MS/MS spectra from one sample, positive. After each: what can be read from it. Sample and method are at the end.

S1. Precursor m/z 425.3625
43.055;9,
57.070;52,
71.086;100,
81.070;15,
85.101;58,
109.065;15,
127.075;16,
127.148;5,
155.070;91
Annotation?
DINCH, C26H48O4, [M+H]+, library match (level 2). SMILES CC(C)CCCCCCOC(=O)C1CCCCC1C(=O)OCCCCCCC(C)C No standard was run, so an isomer is possible. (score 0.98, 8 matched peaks). tR 7190 s.

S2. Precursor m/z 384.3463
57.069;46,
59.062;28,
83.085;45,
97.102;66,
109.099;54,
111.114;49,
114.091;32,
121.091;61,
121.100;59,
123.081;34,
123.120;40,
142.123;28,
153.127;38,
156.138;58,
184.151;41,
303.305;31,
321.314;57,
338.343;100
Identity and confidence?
C23H46NO3+; most likely C23H45NO3 as [M+H]+. No structure assigned. Confidence 0.96. tR 7191 s.

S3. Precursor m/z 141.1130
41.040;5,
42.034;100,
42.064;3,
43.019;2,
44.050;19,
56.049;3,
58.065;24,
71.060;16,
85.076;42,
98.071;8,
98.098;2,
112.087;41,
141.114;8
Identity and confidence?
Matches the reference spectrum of Methenamine. Formula C6H12N4, ion [M+H]+, structure C1N2CN3CN1CN(C2)C3. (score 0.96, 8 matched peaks). tR 7196 s.

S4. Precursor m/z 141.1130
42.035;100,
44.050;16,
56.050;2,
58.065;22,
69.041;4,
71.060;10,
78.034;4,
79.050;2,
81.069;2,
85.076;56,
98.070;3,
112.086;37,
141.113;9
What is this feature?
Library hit: Methenamine; C6H12N4; [M+H]+; C1N2CN3CN1CN(C2)C3. Compound class: Organoheterocyclic compounds > Triazinanes. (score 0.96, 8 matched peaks). tR 7198 s.

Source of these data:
Source: Homo sapiens
Acquired on: 6545 Q-TOF LC/MS
Sample metadata: blank injection
Study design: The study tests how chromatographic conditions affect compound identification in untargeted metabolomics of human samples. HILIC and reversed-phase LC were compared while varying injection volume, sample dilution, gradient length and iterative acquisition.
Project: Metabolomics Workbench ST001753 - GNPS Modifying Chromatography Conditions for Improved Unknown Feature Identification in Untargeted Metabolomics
